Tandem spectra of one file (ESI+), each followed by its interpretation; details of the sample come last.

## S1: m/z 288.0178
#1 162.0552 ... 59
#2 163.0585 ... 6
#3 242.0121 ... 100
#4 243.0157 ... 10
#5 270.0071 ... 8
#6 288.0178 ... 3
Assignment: Ion C10H10NO7S+, likely [M+H]+ of C10H9NO7S; structure open. It comes off at 1.2 min.
Peak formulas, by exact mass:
  162.0552 C9H8NO2+
  242.0121 C9H8NO5S+ loss of CH2O2
  270.0071 C10H8NO6S+ loss of H2O
  288.0178 C10H10NO7S+ precursor
Structure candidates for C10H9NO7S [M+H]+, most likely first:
  O=C(O)CC1C(=O)Nc2ccc(OS(=O)(=O)O)cc21 (in silico) 11%
  none of these 89%

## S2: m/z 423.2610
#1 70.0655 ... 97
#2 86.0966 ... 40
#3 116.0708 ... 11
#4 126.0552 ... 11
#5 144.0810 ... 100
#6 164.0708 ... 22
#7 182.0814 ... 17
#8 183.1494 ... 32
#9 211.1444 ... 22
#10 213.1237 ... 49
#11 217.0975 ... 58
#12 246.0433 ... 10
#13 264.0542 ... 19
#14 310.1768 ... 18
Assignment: Ion C21H35N4O5+, likely [M+H]+ of C21H34N4O5; structure open. Likely class: Polypeptides. It comes off at 1.8 min.
Peak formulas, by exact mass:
  70.0655 C4H8N+
  86.0966 C5H12N+
  116.0708 C5H10NO2+
  126.0552 C6H8NO2+
  144.0810 C10H10N+
  164.0708 C9H10NO2+
  182.0814 C9H12NO3+
  183.1494 C10H19N2O+
  211.1444 C11H19N2O2+
  213.1237 C10H17N2O3+
  217.0975 C12H13N2O2+
  310.1768 C15H24N3O4+
Structure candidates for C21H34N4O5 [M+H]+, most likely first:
  CC(C)CC(N)C(=O)N1CCCC1C(=O)N1CCCC1C(=O)N1CCCC1C(=O)O (in silico) 8%
  CCC(C)C(N)C(=O)N1CCCC1C(=O)N1CCCC1C(=O)N1CCCC1C(=O)O (in silico) 6%
  none of these 86%

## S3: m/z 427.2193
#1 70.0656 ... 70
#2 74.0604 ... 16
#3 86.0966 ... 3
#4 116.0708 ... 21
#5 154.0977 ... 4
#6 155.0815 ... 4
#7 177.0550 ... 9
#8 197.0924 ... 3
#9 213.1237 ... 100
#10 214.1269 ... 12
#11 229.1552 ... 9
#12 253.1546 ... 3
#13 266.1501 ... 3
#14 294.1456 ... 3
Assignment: Ion C19H31N4O7+, likely [M+H]+ of C19H30N4O7; structure open. Likely class: Polypeptides. It comes off at 1.7 min.
Peak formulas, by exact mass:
  70.0656 C4H8N+
  74.0604 C3H8NO+
  116.0708 C5H10NO2+
  177.0550 C10H9O3+
  213.1237 C10H17N2O3+
  229.1552 C11H21N2O3+
Structure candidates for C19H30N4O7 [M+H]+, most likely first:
  CC(=O)NC(C)C(=O)NC(C(=O)N1CCCC1C(=O)N1CCCC1C(=O)O)C(C)O (in silico) 20%
  none of these 80%

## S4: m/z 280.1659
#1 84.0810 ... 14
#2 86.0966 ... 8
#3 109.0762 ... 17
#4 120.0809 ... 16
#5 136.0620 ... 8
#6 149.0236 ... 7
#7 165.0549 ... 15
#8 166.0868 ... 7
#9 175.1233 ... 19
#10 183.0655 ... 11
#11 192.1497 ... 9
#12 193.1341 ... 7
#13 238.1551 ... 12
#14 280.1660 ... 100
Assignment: Best ion formula, uncertain: C14H22N3O3+. It comes off at 1.0 min.
Peak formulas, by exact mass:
  84.0810 C5H10N+
  86.0966 C5H12N+
  109.0762 C6H9N2+
  120.0809 C8H10N+
  149.0236 C8H5O3+
  165.0549 C9H9O3+
  166.0868 C9H12NO2+
  175.1233 C11H15N2+
  192.1497 C11H18N3+ loss of C3H4O3
  193.1341 C11H17N2O+ loss of C3H5NO2
  238.1551 C12H20N3O2+ loss of C2H2O
  280.1660 C14H22N3O3+ precursor

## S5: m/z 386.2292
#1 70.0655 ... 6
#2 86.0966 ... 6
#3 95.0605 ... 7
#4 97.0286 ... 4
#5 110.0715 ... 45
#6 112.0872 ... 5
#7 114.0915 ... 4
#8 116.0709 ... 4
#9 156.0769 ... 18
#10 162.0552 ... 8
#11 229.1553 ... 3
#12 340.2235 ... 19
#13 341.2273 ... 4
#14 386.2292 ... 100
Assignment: Best ion formula, uncertain: C18H32N3O6+. Likely class: Carboxylic acids and derivatives. It comes off at 1.8 min.
Peak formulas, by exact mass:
  70.0655 C4H8N+
  86.0966 C5H12N+
  95.0605 C5H7N2+
  97.0286 C5H5O2+
  110.0715 C5H8N3+
  112.0872 C5H10N3+
  114.0915 C6H12NO+
  116.0709 C5H10NO2+
  156.0769 C6H10N3O2+
  162.0552 C9H8NO2+
  229.1553 C11H21N2O3+
  340.2235 C17H30N3O4+ loss of CH2O2
  386.2292 C18H32N3O6+ precursor

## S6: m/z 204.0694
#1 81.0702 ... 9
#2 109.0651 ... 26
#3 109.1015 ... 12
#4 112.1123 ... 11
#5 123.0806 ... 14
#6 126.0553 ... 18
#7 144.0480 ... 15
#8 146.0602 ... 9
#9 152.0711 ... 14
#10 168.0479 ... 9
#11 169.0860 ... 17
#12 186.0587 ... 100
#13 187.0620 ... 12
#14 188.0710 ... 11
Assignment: Composition C8H14NO3S+; not identified further. It comes off at 1.4 min.
Peak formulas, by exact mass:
  81.0702 C6H9+
  109.0651 C7H9O+ loss of CH5NO2S
  109.1015 C8H13+ loss of HNO3S
  112.1123 C7H14N+ loss of CO3S
  123.0806 C8H11O+ loss of H3NO2S
  126.0553 C6H8NO2+ loss of C2H6OS
  144.0480 C6H10NOS+ loss of C2H4O2
  152.0711 C8H10NO2+ loss of H4OS
  168.0479 C8H10NOS+ loss of 2 H2O
  186.0587 C8H12NO2S+ loss of H2O

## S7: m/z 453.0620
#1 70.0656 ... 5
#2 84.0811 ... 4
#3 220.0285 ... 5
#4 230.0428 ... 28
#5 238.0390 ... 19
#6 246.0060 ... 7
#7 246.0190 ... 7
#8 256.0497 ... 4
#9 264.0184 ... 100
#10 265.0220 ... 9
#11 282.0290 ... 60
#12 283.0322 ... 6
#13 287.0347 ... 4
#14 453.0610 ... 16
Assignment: Unassigned. It comes off at 1.9 min.

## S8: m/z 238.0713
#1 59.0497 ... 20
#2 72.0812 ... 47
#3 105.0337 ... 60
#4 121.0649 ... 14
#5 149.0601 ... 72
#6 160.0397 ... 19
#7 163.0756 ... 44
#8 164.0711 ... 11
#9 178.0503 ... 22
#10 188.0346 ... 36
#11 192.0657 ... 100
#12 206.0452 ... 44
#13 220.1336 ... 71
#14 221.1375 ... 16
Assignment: Ion C11H12NO5+, likely [M+H]+ of C11H11NO5; structure open. It comes off at 0.9 min.
Peak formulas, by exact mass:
  59.0497 C3H7O+
  105.0337 C7H5O+
  121.0649 C8H9O+
  149.0601 C9H9O2+ loss of C2H3NO3
  160.0397 C9H6NO2+ loss of C2H6O3
  163.0756 C10H11O2+ loss of CHNO3
  164.0711 C9H10NO2+ loss of C2H2O3
  178.0503 C9H8NO3+ loss of C2H4O2
  188.0346 C10H6NO3+ loss of CH6O2
  192.0657 C10H10NO3+ loss of CH2O2
  206.0452 C10H8NO4+ loss of CH4O

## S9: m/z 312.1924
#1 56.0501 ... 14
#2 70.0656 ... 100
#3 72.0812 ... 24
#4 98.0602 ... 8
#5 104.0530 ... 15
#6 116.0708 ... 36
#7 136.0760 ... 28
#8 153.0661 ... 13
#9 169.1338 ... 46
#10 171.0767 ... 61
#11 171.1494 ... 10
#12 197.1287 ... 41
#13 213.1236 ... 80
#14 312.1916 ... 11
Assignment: Tentative: Val-pro-pro (C15H25N3O4, [M+H]+), CC(C)C(N)C(=O)N1CCCC1C(=O)N1CCCC1C(=O)O, or a close isomer. It comes off at 0.9 min.
Peak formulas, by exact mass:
  70.0656 C4H8N+
  72.0812 C4H10N+
  116.0708 C5H10NO2+
  169.1338 C9H17N2O+
  197.1287 C10H17N2O2+
  213.1236 C10H17N2O3+ loss of C5H9NO
  312.1916 C15H26N3O4+ precursor

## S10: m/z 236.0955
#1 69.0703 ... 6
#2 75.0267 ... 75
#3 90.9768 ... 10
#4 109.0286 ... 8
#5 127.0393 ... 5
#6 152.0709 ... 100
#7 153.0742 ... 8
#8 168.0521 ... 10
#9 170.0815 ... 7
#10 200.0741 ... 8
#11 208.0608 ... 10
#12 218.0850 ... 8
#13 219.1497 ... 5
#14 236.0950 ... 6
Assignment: Composition C9H18NO4S+; not identified further. It comes off at 1.5 min.
Peak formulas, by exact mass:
  69.0703 C5H9+
  75.0267 C3H7S+
  109.0286 C6H5O2+
  127.0393 C6H7O3+
  152.0709 C8H10NO2+ loss of CH8O2S
  170.0815 C8H12NO3+ loss of CH6OS
  200.0741 C9H14NO2S+ loss of 2 H2O
  218.0850 C9H16NO3S+ loss of H2O
  236.0950 C9H18NO4S+ precursor

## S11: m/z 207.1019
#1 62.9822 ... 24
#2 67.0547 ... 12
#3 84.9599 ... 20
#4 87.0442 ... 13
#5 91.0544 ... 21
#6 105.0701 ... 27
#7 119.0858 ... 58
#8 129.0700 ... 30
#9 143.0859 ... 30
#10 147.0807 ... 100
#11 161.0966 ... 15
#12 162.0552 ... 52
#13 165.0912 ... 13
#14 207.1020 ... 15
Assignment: Composition C12H15O3+; not identified further. It comes off at 1.5 min.
Peak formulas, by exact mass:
  67.0547 C5H7+
  87.0442 C4H7O2+
  91.0544 C7H7+
  105.0701 C8H9+
  119.0858 C9H11+ loss of C3H4O3
  129.0700 C10H9+ loss of C2H6O3
  143.0859 C11H11+ loss of CH2O2 + H2O
  147.0807 C10H11O+ loss of C2H4O2
  161.0966 C11H13O+ loss of CH2O2
  165.0912 C10H13O2+ loss of C2H2O
  207.1020 C12H15O3+ precursor
Structure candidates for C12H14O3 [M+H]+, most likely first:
  CC(=O)C=CC=CC=CC1CCC(=O)O1 (in silico) 6%
  1,5,5a,6,7,8a,9,9a-octahydroazuleno[6,7-b]furan-2,8-dione, O=C1CC2CC3C(=O)CCC3CC=C2O1 6%
  none of these 88%

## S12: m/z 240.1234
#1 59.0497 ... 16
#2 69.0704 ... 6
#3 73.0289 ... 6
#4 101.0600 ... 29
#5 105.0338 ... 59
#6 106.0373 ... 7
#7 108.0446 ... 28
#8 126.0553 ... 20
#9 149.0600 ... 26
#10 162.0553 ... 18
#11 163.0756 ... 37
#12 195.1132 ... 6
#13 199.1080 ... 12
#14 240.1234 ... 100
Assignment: Best ion formula, uncertain: C12H18NO4+. It comes off at 1.5 min.
Peak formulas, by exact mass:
  59.0497 C3H7O+
  69.0704 C5H9+
  73.0289 C3H5O2+
  101.0600 C5H9O2+
  105.0338 C7H5O+
  108.0446 C6H6NO+
  126.0553 C6H8NO2+
  149.0600 C9H9O2+ loss of C3H9NO2
  162.0553 C9H8NO2+ loss of C3H10O2
  163.0756 C10H11O2+ loss of C2H7NO2
  240.1234 C12H18NO4+ precursor

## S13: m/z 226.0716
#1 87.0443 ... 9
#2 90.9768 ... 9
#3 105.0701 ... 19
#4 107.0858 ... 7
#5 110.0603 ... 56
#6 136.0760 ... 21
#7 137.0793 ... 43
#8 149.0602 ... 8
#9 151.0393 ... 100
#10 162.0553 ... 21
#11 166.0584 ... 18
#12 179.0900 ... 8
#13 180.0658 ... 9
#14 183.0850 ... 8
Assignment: Ion C10H12NO5+, likely [M+H]+ of C10H11NO5; structure open. It comes off at 1.2 min.
Peak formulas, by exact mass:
  87.0443 C4H7O2+
  105.0701 C8H9+
  107.0858 C8H11+
  110.0603 C6H8NO+
  136.0760 C8H10NO+ loss of C2H2O4
  149.0602 C9H9O2+ loss of CH3NO3
  151.0393 C8H7O3+ loss of C2H5NO2
  162.0553 C9H8NO2+ loss of CH2O2 + H2O
  180.0658 C9H10NO3+ loss of CH2O2

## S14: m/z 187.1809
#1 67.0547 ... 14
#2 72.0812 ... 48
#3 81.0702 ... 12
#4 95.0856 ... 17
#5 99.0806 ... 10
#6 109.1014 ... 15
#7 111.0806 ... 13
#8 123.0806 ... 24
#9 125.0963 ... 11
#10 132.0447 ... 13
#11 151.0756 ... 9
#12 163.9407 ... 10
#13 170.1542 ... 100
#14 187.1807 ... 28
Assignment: Ion C10H23N2O+, likely [M+H]+ of C10H22N2O; structure open. It comes off at 1.8 min.
Peak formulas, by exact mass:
  67.0547 C5H7+
  72.0812 C4H10N+
  81.0702 C6H9+
  95.0856 C7H11+ loss of C3H12N2O
  99.0806 C6H11O+ loss of C4H12N2
  109.1014 C8H13+ loss of C2H10N2O
  170.1542 C10H20NO+ loss of NH3
  187.1807 C10H23N2O+ precursor

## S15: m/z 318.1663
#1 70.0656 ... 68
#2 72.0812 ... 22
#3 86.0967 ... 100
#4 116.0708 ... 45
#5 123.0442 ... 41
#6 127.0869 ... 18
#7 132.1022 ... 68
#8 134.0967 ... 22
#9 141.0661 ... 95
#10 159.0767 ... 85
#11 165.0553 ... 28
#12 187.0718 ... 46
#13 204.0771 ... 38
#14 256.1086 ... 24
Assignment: Ion C13H24N3O6+, likely [M+H]+ of C13H23N3O6; structure open. It comes off at 0.9 min.
Peak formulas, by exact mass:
  70.0656 C4H8N+
  72.0812 C4H10N+
  86.0967 C5H12N+
  116.0708 C5H10NO2+
  123.0442 C7H7O2+
  127.0869 C6H11N2O+
  132.1022 C6H14NO2+
  134.0967 C9H12N+
  141.0661 C6H9N2O2+
  159.0767 C6H11N2O3+
  165.0553 C9H9O3+
  187.0718 C7H11N2O4+
  204.0771 C10H10N3O2+

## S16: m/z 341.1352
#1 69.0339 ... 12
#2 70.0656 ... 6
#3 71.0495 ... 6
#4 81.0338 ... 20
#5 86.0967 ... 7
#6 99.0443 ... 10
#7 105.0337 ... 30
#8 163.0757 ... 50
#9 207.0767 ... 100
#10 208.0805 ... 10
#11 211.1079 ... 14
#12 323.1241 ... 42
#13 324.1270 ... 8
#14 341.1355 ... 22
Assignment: Ion C15H21N2O7+, likely [M+H]+ of C15H20N2O7; structure open. It comes off at 0.9 min.
Peak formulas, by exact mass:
  69.0339 C4H5O+
  70.0656 C4H8N+
  71.0495 C4H7O+
  81.0338 C5H5O+
  86.0967 C5H12N+
  99.0443 C5H7O2+
  105.0337 C7H5O+
  163.0757 C10H11O2+
  207.0767 C10H11N2O3+
  211.1079 C10H15N2O3+
  323.1241 C15H19N2O6+ loss of H2O
  341.1355 C15H21N2O7+ precursor
Structure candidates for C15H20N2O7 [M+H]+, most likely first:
  Cc1cc2[nH]c(=O)c(=O)n(CC(O)C(O)C(O)CO)c2cc1CO (in silico) 9%
  Cc1cc2[nH]c(=O)c(=O)n(CC(O)C(O)C(O)CO)c2c(O)c1C (in silico) 3%
  none of these 88%

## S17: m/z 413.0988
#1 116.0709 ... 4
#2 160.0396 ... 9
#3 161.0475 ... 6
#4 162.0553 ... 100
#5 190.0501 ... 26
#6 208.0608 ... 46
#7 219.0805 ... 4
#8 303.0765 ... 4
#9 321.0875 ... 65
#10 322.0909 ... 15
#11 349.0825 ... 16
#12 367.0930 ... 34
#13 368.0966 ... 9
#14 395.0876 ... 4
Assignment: Best ion formula, uncertain: C20H17N2O8+. It comes off at 1.9 min.
Peak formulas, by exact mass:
  160.0396 C9H6NO2+
  162.0553 C9H8NO2+
  190.0501 C10H8NO3+
  208.0608 C10H10NO4+
  303.0765 C18H11N2O3+
  321.0875 C18H13N2O4+ loss of C2H4O4
  349.0825 C19H13N2O5+ loss of CH2O2 + H2O
  367.0930 C19H15N2O6+ loss of CH2O2

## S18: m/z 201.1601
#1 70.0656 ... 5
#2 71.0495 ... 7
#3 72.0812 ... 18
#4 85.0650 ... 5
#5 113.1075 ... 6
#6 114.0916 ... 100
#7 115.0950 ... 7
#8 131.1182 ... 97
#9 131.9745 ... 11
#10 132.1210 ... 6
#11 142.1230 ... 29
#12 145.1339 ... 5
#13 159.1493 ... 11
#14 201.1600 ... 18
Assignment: Ion C10H21N2O2+, likely [M+H]+ of C10H20N2O2; structure open. It comes off at 1.4 min.
Peak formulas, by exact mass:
  70.0656 C4H8N+
  71.0495 C4H7O+
  72.0812 C4H10N+
  85.0650 C5H9O+
  113.1075 C6H13N2+ loss of C4H8O2
  114.0916 C6H12NO+ loss of C4H9NO
  131.1182 C6H15N2O+ loss of C4H6O
  142.1230 C8H16NO+ loss of C2H5NO
  145.1339 C7H17N2O+ loss of C3H4O
  159.1493 C8H19N2O+ loss of C2H2O
  201.1600 C10H21N2O2+ precursor

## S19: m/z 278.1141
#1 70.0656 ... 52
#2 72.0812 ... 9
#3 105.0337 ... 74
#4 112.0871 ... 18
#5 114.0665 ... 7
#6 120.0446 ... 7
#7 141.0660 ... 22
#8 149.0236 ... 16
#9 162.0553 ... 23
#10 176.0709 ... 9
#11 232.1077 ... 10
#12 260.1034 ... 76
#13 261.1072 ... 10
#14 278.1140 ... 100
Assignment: Best ion formula, uncertain: C13H16N3O4+. It comes off at 1.7 min.
Peak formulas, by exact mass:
  70.0656 C4H8N+
  72.0812 C4H10N+
  105.0337 C7H5O+
  112.0871 C5H10N3+
  114.0665 C4H8N3O+
  120.0446 C7H6NO+
  141.0660 C6H9N2O2+
  149.0236 C8H5O3+
  162.0553 C9H8NO2+
  176.0709 C10H10NO2+
  232.1077 C12H14N3O2+ loss of CH2O2
  260.1034 C13H14N3O3+ loss of H2O
  278.1140 C13H16N3O4+ precursor

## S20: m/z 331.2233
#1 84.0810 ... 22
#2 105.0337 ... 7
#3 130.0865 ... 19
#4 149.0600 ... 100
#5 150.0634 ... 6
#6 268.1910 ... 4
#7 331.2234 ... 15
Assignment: Formula only (level 4): C16H30N2O5, [M+H]+. It comes off at 1.4 min.
Peak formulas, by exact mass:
  84.0810 C5H10N+
  105.0337 C7H5O+
  130.0865 C6H12NO2+
  149.0600 C9H9O2+
  268.1910 C15H26NO3+ loss of CH5NO2
  331.2234 C16H31N2O5+ precursor

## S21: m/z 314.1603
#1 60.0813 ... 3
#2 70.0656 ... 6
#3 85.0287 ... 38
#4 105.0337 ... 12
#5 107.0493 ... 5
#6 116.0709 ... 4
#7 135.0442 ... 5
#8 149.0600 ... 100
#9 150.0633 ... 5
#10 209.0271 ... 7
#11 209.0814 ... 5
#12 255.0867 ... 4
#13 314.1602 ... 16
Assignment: Composition C15H24NO6+; not identified further. Likely class: Fatty Acyls. It comes off at 1.2 min.
Peak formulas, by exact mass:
  70.0656 C4H8N+
  85.0287 C4H5O2+
  105.0337 C7H5O+
  107.0493 C7H7O+
  135.0442 C8H7O2+
  149.0600 C9H9O2+
  209.0814 C11H13O4+
  314.1602 C15H24NO6+ precursor

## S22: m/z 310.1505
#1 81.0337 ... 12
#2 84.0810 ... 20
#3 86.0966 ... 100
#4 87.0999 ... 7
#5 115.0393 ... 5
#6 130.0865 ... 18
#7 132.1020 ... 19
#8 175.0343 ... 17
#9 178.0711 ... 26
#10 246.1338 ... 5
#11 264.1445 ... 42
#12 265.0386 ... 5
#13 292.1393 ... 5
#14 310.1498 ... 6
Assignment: Ion C12H24NO8+, likely [M+H]+ of C12H23NO8; structure open. Likely class: Carboxylic acids and derivatives. It comes off at 1.3 min.
Peak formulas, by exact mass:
  81.0337 C5H5O+
  84.0810 C5H10N+
  86.0966 C5H12N+
  115.0393 C5H7O3+
  130.0865 C6H12NO2+
  132.1020 C6H14NO2+
  178.0711 C6H12NO5+
  246.1338 C11H20NO5+ loss of CH2O2 + H2O
  264.1445 C11H22NO6+ loss of CH2O2
  292.1393 C12H22NO7+ loss of H2O
  310.1498 C12H24NO8+ precursor
Structure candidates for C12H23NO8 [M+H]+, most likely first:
  CCC(C)C(NC(=O)C(O)C(O)C(O)C(O)CO)C(=O)O (in silico) 16%
  CC(C)CC(NC(=O)C(O)C(O)C(O)C(O)CO)C(=O)O 12%
  none of these 72%

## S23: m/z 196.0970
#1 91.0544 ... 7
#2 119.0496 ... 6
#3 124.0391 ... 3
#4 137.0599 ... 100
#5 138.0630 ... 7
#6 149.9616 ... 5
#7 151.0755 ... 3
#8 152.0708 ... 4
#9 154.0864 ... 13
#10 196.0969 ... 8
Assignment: Best structure, with high confidence: N-Acetyldopamine, CC(=O)NCCc1ccc(O)c(O)c1 (C10H13NO3, [M+H]+). Likely class: Phenols. It comes off at 1.1 min.
Peak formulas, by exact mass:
  91.0544 C7H7+ benzyl/tropylium
  119.0496 C8H7O+ loss of C2H7NO2
  137.0599 C8H9O2+ (piece *CCc1ccc(O)c(O)c1)
  154.0864 C8H12NO2+ loss of C2H2O
  196.0969 C10H14NO3+ precursor
Structure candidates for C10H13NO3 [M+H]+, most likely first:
  N-Acetyldopamine, CC(=O)NCCc1ccc(O)c(O)c1 96%
  none of these 4%

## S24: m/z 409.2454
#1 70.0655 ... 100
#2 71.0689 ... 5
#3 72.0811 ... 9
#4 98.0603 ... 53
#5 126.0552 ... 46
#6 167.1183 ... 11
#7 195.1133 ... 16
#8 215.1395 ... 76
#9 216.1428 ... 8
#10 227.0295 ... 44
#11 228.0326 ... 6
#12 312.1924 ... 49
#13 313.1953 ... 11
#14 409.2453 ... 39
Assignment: Ion C20H33N4O5+, likely [M+H]+ of C20H32N4O5; structure open. Likely class: Polypeptides. It comes off at 1.4 min.
Peak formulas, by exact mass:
  70.0655 C4H8N+
  72.0811 C4H10N+
  98.0603 C5H8NO+
  126.0552 C6H8NO2+
  167.1183 C9H15N2O+
  195.1133 C10H15N2O2+
  215.1395 C10H19N2O3+
  312.1924 C15H26N3O4+ loss of C5H7NO
  409.2453 C20H33N4O5+ precursor
Structure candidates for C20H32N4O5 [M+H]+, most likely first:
  CC(C)C(NC(=O)C1CCCN1C(=O)C1CCCN1C(=O)C1CCCN1)C(=O)O (in silico) 22%
  none of these 78%

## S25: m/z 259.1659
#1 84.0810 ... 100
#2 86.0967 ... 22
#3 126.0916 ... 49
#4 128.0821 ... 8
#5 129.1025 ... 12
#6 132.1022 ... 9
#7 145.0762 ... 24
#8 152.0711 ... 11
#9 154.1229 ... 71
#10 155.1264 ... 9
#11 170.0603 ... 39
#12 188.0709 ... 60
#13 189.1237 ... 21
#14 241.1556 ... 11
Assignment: Ion C12H23N2O4+, likely [M+H]+ of C12H22N2O4; structure open. It comes off at 1.8 min.
Peak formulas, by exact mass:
  84.0810 C5H10N+
  86.0967 C5H12N+
  126.0916 C7H12NO+
  129.1025 C6H13N2O+
  132.1022 C6H14NO2+
  145.0762 C9H9N2+
  154.1229 C9H16NO+
  189.1237 C8H17N2O3+ loss of C4H6O
  241.1556 C12H21N2O3+ loss of H2O
Structure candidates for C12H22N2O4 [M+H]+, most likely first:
  CCCC(=O)NCCCCC(NC(C)=O)C(=O)O (in silico) 7%
  CCCC(=O)NC(CCCCNC(C)=O)C(=O)O (in silico) 5%
  none of these 88%

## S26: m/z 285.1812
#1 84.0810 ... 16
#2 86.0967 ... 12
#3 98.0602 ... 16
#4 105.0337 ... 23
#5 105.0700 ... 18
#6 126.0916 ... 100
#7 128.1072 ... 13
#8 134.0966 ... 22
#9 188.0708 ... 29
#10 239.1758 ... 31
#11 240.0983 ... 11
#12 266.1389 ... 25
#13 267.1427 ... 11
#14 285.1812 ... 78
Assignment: Composition C14H25N2O4+; not identified further. It comes off at 0.8 min.
Peak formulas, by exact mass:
  84.0810 C5H10N+
  86.0967 C5H12N+
  98.0602 C5H8NO+
  105.0337 C7H5O+
  105.0700 C8H9+
  126.0916 C7H12NO+
  128.1072 C7H14NO+
  134.0966 C9H12N+
  239.1758 C13H23N2O2+ loss of CH2O2
  285.1812 C14H25N2O4+ precursor

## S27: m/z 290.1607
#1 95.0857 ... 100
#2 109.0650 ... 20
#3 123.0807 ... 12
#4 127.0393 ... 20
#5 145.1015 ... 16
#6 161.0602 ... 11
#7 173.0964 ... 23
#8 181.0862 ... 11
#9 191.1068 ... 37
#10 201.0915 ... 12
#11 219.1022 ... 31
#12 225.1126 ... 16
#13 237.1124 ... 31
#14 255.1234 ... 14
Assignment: Ion C13H24NO6+, likely [M+NH4]+ of C13H20O6; structure open. It comes off at 1.5 min.
Peak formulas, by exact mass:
  95.0857 C7H11+
  109.0650 C7H9O+
  123.0807 C8H11O+
  127.0393 C6H7O3+
  145.1015 C11H13+
  161.0602 C10H9O2+
  173.0964 C12H13O+
  181.0862 C10H13O3+
  191.1068 C12H15O2+ loss of CH9NO4
  201.0915 C13H13O2+ loss of H11NO4
  219.1022 C13H15O3+ loss of H9NO3
  225.1126 C12H17O4+ loss of CH7NO2
  237.1124 C13H17O4+ loss of 2 H2O + NH3
  255.1234 C13H19O5+ loss of H2O + NH3

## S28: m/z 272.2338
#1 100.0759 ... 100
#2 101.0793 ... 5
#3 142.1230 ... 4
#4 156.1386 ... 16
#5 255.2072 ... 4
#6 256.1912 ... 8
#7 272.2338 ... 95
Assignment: Ion C14H30N3O2+, likely [M+H]+ of C14H29N3O2; structure open. It comes off at 1.2 min.
Peak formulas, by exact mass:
  100.0759 C5H10NO+
  142.1230 C8H16NO+
  156.1386 C9H18NO+
  255.2072 C14H27N2O2+ loss of NH3
  272.2338 C14H30N3O2+ precursor

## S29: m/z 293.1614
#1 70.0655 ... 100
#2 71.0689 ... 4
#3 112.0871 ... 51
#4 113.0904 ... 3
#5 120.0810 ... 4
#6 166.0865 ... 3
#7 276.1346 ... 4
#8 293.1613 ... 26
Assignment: Best ion formula, uncertain: C14H21N4O3+. It comes off at 0.9 min.
Peak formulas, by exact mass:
  70.0655 C4H8N+
  112.0871 C5H10N3+
  120.0810 C8H10N+
  293.1613 C14H21N4O3+ precursor

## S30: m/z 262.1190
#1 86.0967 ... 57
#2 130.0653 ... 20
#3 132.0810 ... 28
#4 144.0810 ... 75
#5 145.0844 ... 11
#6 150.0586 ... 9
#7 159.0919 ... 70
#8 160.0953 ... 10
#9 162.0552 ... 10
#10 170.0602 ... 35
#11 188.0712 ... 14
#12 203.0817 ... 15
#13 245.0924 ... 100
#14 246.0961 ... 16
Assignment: [M+H]+ of C13H15N3O3. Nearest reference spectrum Trp-gly, NC(Cc1c[nH]c2ccccc12)C(=O)NCC(=O)O; the fit is partial, so an isomer is as likely. Class: Organic acids and derivatives / Carboxylic acids and derivatives. It comes off at 1.2 min.
Peak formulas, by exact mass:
  130.0653 C9H8N+
  132.0810 C9H10N+
  144.0810 C10H10N+
  159.0919 C10H11N2+
  170.0602 C11H8NO+ loss of C2H8N2O2
  203.0817 C11H11N2O2+ loss of C2H5NO
  245.0924 C13H13N2O3+ loss of NH3

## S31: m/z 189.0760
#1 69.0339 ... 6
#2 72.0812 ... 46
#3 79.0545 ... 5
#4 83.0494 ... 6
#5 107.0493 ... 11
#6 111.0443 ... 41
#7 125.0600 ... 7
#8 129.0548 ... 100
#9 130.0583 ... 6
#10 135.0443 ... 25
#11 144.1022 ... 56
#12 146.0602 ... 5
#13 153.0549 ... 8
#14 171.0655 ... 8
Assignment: Composition C8H13O5+; not identified further. It comes off at 1.1 min.
Peak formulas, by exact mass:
  69.0339 C4H5O+
  79.0545 C6H7+
  83.0494 C5H7O+
  107.0493 C7H7O+ loss of CH6O4
  111.0443 C6H7O2+ loss of C2H6O3
  125.0600 C7H9O2+ loss of CH2O2 + H2O
  129.0548 C6H9O3+ loss of C2H4O2
  135.0443 C8H7O2+ loss of 3 H2O
  153.0549 C8H9O3+ loss of 2 H2O
  171.0655 C8H11O4+ loss of H2O

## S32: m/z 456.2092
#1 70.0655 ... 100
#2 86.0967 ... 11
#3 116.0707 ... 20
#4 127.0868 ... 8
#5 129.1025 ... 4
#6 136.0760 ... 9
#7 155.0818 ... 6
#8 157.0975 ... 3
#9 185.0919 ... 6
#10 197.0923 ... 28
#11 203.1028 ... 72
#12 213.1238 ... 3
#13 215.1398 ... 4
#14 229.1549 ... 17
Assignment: Composition C19H30N5O8+; not identified further. Likely class: Polypeptides. It comes off at 0.9 min.
Peak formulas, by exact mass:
  70.0655 C4H8N+
  86.0967 C5H12N+
  116.0707 C5H10NO2+
  127.0868 C6H11N2O+
  136.0760 C8H10NO+
  155.0818 C7H11N2O2+
  185.0919 C8H13N2O3+
  197.0923 C9H13N2O3+
  203.1028 C8H15N2O4+
  229.1549 C11H21N2O3+

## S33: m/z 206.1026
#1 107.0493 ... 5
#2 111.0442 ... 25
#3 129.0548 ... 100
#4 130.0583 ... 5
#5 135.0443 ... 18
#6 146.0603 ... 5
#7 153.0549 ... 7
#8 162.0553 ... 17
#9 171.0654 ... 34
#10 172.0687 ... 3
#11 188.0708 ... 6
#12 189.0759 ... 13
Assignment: Ion C8H16NO5+, likely [M+NH4]+ of C8H12O5; structure open. It comes off at 1.1 min.
Peak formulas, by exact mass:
  107.0493 C7H7O+ loss of CH9NO4
  111.0442 C6H7O2+ loss of C2H9NO3
  129.0548 C6H9O3+ loss of C2H7NO2
  135.0443 C8H7O2+ loss of H9NO3
  153.0549 C8H9O3+ loss of 2 H2O + NH3
  171.0654 C8H11O4+ loss of H2O + NH3
  189.0759 C8H13O5+ loss of NH3
Structure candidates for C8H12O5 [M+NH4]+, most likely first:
  2-[(2S,5R)-5-(carboxymethyl)oxolan-2-yl]acetic acid, O=C(O)CC1CCC(CC(=O)O)O1 28%
  none of these 72%

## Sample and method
Organism or sample type: Mus musculus
Acquired on: Q Exactive
Preparation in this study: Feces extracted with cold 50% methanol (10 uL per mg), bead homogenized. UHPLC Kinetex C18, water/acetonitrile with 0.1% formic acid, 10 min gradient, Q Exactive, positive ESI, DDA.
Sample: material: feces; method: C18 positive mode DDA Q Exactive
Title: Maternal Infant Mouse Antibiotics
Tags: antibiotics, milk
